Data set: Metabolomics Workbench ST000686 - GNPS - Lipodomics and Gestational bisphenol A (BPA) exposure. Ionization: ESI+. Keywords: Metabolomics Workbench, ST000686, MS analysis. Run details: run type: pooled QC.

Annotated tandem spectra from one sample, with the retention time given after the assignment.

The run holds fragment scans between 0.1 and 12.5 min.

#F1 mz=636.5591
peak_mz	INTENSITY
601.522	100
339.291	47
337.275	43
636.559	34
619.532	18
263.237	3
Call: Fragments are those of a diacylglycerol. Mass fits DG 18:1_18:2, C39H70O5, as [M+NH4]+. Eluted at 7.7 min.
Peaks: m/z 337.275 C21H37O3+ | m/z 339.291 C21H39O3+ | m/z 601.522 C39H69O4+ (loss of H2O + NH3) | m/z 619.532 C39H71O5+ (loss of NH3) | m/z 636.559 precursor

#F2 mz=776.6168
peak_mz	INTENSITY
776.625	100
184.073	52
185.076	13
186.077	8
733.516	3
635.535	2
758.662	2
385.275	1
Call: [M+H]+ of PC 35:0, C43H86NO8P (rule-based lipid annotation). Only the total of carbons and double bonds is known. Eluted at 7.7 min.
Peaks: m/z 184.073 C5H15NO4P+

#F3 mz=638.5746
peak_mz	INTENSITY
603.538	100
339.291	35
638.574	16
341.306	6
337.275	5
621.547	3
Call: [M+NH4]+ of DG 18:1_18:1, C39H72O5 (rule-based lipid annotation). Chain lengths come from the fragments; sn-positions and double-bond positions are open. Eluted at 8.1 min.
Peaks: m/z 337.275 C21H37O3+ | m/z 339.291 C21H39O3+ | m/z 341.306 C21H41O3+ | m/z 603.538 C39H71O4+ (loss of H2O + NH3) | m/z 638.574 precursor

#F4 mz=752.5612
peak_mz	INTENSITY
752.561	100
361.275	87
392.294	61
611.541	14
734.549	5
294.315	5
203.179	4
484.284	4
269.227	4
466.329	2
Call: Lipid PE O-38:5 (C43H78NO7P, [M+H]+); chains and positions are not fixed. Eluted at 7.4 min.
Peaks: m/z 203.179 C15H23+ | m/z 269.227 C20H29+ | m/z 294.315 C20H40N+ | m/z 361.275 C23H37O3+ | m/z 484.284 C25H43NO6P+ | m/z 611.541 C41H71O3+ (loss of C2H8NO4P) | m/z 734.549 C43H77NO6P+ (loss of H2O) | m/z 752.561 precursor

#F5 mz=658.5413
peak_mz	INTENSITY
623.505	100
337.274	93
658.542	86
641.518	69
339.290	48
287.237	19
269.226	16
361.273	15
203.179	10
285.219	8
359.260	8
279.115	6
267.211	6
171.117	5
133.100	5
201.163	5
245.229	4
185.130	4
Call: diacylglycerol; DG 38:6; C41H68O5; [M+NH4]+. Eluted at 7.3 min.
Peaks: m/z 133.100 C10H13+ | m/z 171.117 C13H15+ | m/z 201.163 C15H21+ | m/z 203.179 C15H23+ | m/z 267.211 C20H27+ | m/z 269.226 C20H29+ | m/z 285.219 C20H29O+ | m/z 287.237 C20H31O+ | m/z 337.274 C21H37O3+ | m/z 339.290 C21H39O3+ | m/z 359.260 C23H35O3+ | m/z 361.273 C23H37O3+ | m/z 623.505 C41H67O4+ (loss of H2O + NH3) | m/z 641.518 C41H69O5+ (loss of NH3) | m/z 658.542 precursor

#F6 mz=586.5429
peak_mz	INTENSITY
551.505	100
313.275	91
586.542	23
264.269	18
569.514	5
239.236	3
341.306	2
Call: Level 3: DG 16:0_16:0 | C35H68O5 | [M+NH4]+. Branching and the place of the chain on the backbone are not determined. Eluted at 7.9 min.
Peaks: m/z 264.269 C18H34N+ | m/z 313.275 C19H37O3+ | m/z 551.505 C35H67O4+ (loss of H2O + NH3) | m/z 569.514 C35H69O5+ (loss of NH3) | m/z 586.542 precursor

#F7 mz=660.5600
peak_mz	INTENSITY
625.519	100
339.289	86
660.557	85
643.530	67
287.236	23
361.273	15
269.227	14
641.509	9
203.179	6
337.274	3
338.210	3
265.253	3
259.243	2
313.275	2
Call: diacylglycerol; DG 18:1_20:4; C41H70O5; [M+NH4]+. Eluted at 7.7 min.
Peaks: m/z 203.179 C15H23+ | m/z 269.227 C20H29+ | m/z 287.236 C20H31O+ | m/z 339.289 C21H39O3+ | m/z 361.273 C23H37O3+ | m/z 625.519 C41H69O4+ (loss of H2O + NH3) | m/z 643.530 C41H71O5+ (loss of NH3) | m/z 660.557 precursor

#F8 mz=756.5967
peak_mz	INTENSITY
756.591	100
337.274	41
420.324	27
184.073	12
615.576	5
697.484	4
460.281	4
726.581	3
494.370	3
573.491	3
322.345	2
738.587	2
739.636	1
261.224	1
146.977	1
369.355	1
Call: Ion formula C43H83NO7P+; adduct and structure open. Class: Glycerophospholipids. Eluted at 8.0 min.
Peaks: m/z 184.073 C5H15NO4P+ | m/z 322.345 C22H44N+ | m/z 337.274 C21H37O3+ | m/z 420.324 C22H47NO4P+ | m/z 460.281 C23H43NO6P+ | m/z 726.581 C42H81NO6P+ (loss of CH2O) | m/z 756.591 precursor

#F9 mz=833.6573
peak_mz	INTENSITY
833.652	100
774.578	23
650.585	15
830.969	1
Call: Lipid SM 42:3;O2 (C47H91N2O6P, [M+Na]+); chains and positions are not fixed. Eluted at 7.5 min.
Peaks: m/z 774.578 C44H82NNaO6P+ (loss of C3H9N) | m/z 833.652 precursor

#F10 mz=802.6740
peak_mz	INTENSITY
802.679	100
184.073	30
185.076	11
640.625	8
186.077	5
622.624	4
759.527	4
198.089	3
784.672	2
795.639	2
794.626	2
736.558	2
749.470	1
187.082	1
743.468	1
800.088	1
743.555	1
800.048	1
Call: Lipid: PC O-38:1 (C46H92NO7P, [M+H]+). Only the total of carbons and double bonds is known. Eluted at 7.6 min.
Peaks: m/z 184.073 C5H15NO4P+ | m/z 198.089 C6H17NO4P+ | m/z 622.624 C44H80N+ (loss of C2H13O7P) | m/z 640.625 C40H82NO4+ (loss of C6H11O3P)

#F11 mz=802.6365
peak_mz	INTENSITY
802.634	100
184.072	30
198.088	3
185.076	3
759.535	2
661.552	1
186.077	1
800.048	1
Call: PC 37:1, C45H88NO8P, [M+H]+; phosphatidylcholine by its class-specific fragments. Eluted at 7.9 min.
Peaks: m/z 184.072 C5H15NO4P+ | m/z 198.088 C6H17NO4P+ | m/z 661.552 C38H78O6P+ (loss of C7H11NO2) | m/z 802.634 precursor

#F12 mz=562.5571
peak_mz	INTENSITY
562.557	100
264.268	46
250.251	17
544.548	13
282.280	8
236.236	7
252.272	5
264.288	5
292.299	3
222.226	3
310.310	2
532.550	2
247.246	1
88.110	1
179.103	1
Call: Lipid: Cer 37:1;O2 (C37H73NO3, [M+H-H2O]+). Eluted at 7.8 min.
Peaks: m/z 236.236 C16H30N+ | m/z 250.251 C17H32N+ | m/z 264.268 C18H34N+ | m/z 282.280 C18H36NO+ | m/z 292.299 C20H38N+ | m/z 310.310 C20H40NO+ | m/z 544.548 C37H70NO+ (loss of H2O) | m/z 562.557 precursor

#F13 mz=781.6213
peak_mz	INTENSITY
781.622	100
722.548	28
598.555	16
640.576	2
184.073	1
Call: Ion C43H87N2NaO6P+, likely [M+Na]+ of C43H87N2O6P; structure open. Class: Sphingolipids. Eluted at 7.4 min.
Peaks: m/z 722.548 C40H78NNaO6P+ (loss of C3H9N) | m/z 781.622 precursor

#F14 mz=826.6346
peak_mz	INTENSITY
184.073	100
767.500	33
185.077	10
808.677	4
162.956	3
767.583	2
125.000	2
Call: Ion formula C47H89NO8P+; adduct and structure open. Class: Glycerophospholipids. Eluted at 7.6 min.
Peaks: m/z 184.073 C5H15NO4P+

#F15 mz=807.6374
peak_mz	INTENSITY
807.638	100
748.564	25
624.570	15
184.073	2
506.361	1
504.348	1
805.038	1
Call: Lipid SM 40:2;O2 (C45H89N2O6P, [M+Na]+); chains and positions are not fixed. Eluted at 7.5 min.
Peaks: m/z 748.564 C42H80NNaO6P+ (loss of C3H9N) | m/z 807.638 precursor

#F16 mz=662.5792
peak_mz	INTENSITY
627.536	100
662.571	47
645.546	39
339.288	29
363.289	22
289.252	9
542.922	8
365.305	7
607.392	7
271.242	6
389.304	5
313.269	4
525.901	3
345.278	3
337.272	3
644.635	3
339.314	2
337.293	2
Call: Ion C41H76NO5+, likely [M+NH4]+ of C41H72O5; structure open. Eluted at 7.9 min.
Peaks: m/z 271.242 C20H31+ | m/z 289.252 C20H33O+ | m/z 339.288 C21H39O3+ | m/z 363.289 C23H39O3+ | m/z 365.305 C23H41O3+ | m/z 389.304 C25H41O3+ | m/z 627.536 C41H71O4+ (loss of H2O + NH3) | m/z 645.546 C41H73O5+ (loss of NH3) | m/z 662.571 precursor

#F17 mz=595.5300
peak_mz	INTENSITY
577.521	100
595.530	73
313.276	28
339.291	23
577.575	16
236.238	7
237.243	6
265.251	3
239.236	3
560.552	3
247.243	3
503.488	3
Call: Ion C37H71O5+, likely [M+H]+ of C37H70O5; structure open. Eluted at 8.1 min.
Peaks: m/z 313.276 C19H37O3+ | m/z 339.291 C21H39O3+ | m/z 577.521 C37H69O4+ (loss of H2O) | m/z 595.530 precursor

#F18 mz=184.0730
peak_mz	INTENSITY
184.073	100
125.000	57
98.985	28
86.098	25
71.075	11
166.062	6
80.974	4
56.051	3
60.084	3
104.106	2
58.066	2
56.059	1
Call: Ion formula C5H15NO4P+; adduct and structure open. Eluted at 7.9 min.
Peaks: m/z 80.974 H2O3P+ (loss of C5H13NO) | m/z 86.098 C5H12N+ (loss of H3PO4) | m/z 98.985 H4O4P+ (loss of C5H11N) | m/z 125.000 C2H6O4P+ (loss of C3H9N) | m/z 166.062 C5H13NO3P+ (loss of H2O) | m/z 184.073 precursor

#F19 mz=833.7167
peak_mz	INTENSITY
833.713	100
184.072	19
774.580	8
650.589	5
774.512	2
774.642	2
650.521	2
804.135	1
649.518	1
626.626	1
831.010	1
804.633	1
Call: Ion C47H98N2O7P+, likely [M+H]+ of C47H97N2O7P; structure open. Eluted at 8.2 min.
Peaks: m/z 184.072 C5H15NO4P+ | m/z 650.589 C37H81NO5P+ (loss of C10H17NO2) | m/z 774.642 C44H89NO7P+ (loss of C3H9N) | m/z 833.713 precursor

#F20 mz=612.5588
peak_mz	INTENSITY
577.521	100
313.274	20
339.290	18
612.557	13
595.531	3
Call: Fragments are those of a diacylglycerol. Mass fits DG 16:0_18:1, C37H70O5, as [M+NH4]+. Eluted at 8.0 min.
Peaks: m/z 313.274 C19H37O3+ | m/z 339.290 C21H39O3+ | m/z 577.521 C37H69O4+ (loss of H2O + NH3) | m/z 612.557 precursor
